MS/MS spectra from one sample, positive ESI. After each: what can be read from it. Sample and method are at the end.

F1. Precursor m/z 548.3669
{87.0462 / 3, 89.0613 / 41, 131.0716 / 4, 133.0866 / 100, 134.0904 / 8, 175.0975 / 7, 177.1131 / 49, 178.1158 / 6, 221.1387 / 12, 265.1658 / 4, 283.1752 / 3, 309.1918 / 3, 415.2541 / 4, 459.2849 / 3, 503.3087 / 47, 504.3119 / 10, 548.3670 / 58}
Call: Ion C24H54NO12+, likely [M+NH4]+ of C24H50O12; structure open. Class: Organooxygen compounds. Confidence 0.90. It comes off at 3.7 min.
Candidates for C24H50O12 [M+NH4]+, with the chance of each: CCOCCOCCOCCOCCOCCOCCOCCOCCOCCOCCOCCO (in silico): 13%; something else: 87%
Peak assignments: 548.3670 C24H54NO12+ precursor; 503.3087 C22H47O12+ (C2H7N lost); 415.2541 C18H39O10+; 265.1658 C12H25O6+; 221.1387 C10H21O5+; 175.0975 C8H15O4+; 131.0716 C6H11O3+

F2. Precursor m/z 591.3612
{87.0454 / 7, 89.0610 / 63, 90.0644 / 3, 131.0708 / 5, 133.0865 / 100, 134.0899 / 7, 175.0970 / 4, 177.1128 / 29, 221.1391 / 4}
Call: HO-PEG13-OH, C26H54O14, [M+H]+, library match (level 2). SMILES OCCOCCOCCOCCOCCOCCOCCOCCOCCOCCOCCOCCOCCO. It comes off at 3.9 min.
Peak assignments: 221.1391 C10H21O5+; 175.0970 C8H15O4+; 131.0708 C6H11O3+; 89.0610 C4H9O2+; 87.0454 C4H7O2+

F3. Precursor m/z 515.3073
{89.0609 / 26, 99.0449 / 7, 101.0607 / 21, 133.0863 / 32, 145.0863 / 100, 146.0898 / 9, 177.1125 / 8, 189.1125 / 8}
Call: Ion formula C23H47O12+; adduct and structure open. Class: Carboxylic acids and derivatives. Confidence 0.93. It comes off at 3.9 min.
Peak assignments: 189.1125 C9H17O4+; 145.0863 C7H13O3+; 101.0607 C5H9O2+; 99.0449 C5H7O2+; 89.0609 C4H9O2+

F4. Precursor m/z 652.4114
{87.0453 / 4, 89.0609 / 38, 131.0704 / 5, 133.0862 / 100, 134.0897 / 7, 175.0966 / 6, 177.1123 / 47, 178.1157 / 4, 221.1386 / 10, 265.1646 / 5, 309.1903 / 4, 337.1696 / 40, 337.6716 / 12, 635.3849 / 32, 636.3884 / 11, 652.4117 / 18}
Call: Ion formula C28H62NO15+; adduct and structure open. Confidence 1.00. It comes off at 4.0 min.
Peak assignments: 652.4117 C28H62NO15+ precursor; 635.3849 C28H59O15+ (NH3 lost); 337.1696 C21H23NO3+•; 265.1646 C12H25O6+; 221.1386 C10H21O5+; 175.0966 C8H15O4+; 131.0704 C6H11O3+; 89.0609 C4H9O2+; 87.0453 C4H7O2+

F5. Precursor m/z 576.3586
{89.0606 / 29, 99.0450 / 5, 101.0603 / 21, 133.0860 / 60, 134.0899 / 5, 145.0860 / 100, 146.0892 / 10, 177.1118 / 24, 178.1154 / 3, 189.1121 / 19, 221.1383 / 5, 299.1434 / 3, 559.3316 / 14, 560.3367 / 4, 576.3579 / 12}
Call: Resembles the [M+NH4]+ spectrum of undecaethylene glycol (OCCOCCOCCOCCOCCOCCOCCOCCOCCOCCOCCO, m/z 520.3328); the precursor differs by +C3H4O. Formula C25H50O13, [M+NH4]+. The link is tentative. It comes off at 4.0 min.
Peak assignments: 576.3579 C25H54NO13+ precursor; 559.3316 C25H51O13+ (NH3 lost); 221.1383 C10H21O5+; 189.1121 C9H17O4+; 145.0860 C7H13O3+; 89.0606 C4H9O2+

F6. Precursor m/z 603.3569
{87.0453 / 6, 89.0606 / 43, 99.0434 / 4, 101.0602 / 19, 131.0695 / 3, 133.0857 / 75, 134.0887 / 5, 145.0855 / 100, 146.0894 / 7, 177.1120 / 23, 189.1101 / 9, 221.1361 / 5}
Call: Ion C27H55O14+; neutral C27H54O14, RDBE 1; structure open. It comes off at 4.1 min.
Peak assignments: 145.0855 C7H13O3+; 101.0602 C5H9O2+; 89.0606 C4H9O2+; 87.0453 C4H7O2+

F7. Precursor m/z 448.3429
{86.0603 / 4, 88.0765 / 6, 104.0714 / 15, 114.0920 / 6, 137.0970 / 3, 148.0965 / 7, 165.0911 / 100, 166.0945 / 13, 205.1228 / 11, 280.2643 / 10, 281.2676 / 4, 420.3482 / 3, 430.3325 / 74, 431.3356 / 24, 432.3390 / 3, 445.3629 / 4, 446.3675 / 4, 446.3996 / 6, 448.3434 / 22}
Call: Ion formula probably C27H46NO4+. Confidence 0.75. It comes off at 6.1 min.
Peak assignments: 448.3434 C27H46NO4+ precursor; 430.3325 C27H44NO3+ (H2O lost); 280.2643 C18H34NO+; 205.1228 C13H17O2+; 165.0911 C10H13O2+; 148.0965 C6H14NO3+; 114.0920 C6H12NO+; 104.0714 C4H10NO2+; 88.0765 C4H10NO+

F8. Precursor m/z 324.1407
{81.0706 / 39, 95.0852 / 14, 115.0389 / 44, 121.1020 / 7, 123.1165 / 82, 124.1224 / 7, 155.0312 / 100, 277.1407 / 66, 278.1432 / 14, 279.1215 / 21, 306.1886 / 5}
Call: Ion C14H23NNaO6+, likely [M+Na]+ of C14H23NO6; structure open. Class: Fatty Acyls. Confidence 0.96. It comes off at 6.3 min.
Peak assignments: 279.1215 C13H20NaO5+ (CH3NO lost); 155.0312 C5H8NaO4+; 123.1165 C9H15+; 121.1020 C9H13+; 115.0389 C5H7O3+; 95.0852 C7H11+; 81.0706 C6H9+

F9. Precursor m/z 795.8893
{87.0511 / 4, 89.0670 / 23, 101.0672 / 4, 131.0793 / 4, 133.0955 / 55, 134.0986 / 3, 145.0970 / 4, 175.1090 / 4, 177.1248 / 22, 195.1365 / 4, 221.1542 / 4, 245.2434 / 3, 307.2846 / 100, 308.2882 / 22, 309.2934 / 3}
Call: Unknown. It comes off at 6.8 min.

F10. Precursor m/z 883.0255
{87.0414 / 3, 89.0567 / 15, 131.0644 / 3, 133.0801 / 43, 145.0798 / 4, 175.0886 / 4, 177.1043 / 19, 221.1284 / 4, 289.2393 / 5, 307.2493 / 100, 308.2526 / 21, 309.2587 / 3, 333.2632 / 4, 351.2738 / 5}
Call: Unknown. It comes off at 7.9 min.

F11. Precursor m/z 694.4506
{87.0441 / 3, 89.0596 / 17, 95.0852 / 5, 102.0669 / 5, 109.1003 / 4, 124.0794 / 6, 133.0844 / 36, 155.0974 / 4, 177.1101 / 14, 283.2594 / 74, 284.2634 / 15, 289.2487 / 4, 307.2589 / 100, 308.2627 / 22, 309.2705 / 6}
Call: No confident match or formula. It comes off at 8.3 min.

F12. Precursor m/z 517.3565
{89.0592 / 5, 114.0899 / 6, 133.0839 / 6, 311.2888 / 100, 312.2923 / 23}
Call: No confident match or formula. It comes off at 9.2 min.

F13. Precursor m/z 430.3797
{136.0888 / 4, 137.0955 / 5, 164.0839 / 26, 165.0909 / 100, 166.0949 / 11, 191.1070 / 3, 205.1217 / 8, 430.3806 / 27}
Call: C29H50O2, [M]+: alpha-Tocopherol or an isomer (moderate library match). Cc1c(C)c2c(c(C)c1O)CCC(C)(CCCC(C)CCCC(C)CCCC(C)C)O2 Chain, branch and double-bond positions are not determined. Belongs to Prenol lipids. It comes off at 13.3 min.
Peak assignments: 430.3806 C29H50O2+ precursor; 205.1217 C13H17O2+; 165.0909 C10H13O2+

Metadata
Source given for the study: food metagenome
Mass spectrometer: maXis
Sample: extract: ethanol-water; method: C18 reverse phase, positive ESI, maXis Impact HD
Title: GFOP - Food - Plate1-26;28
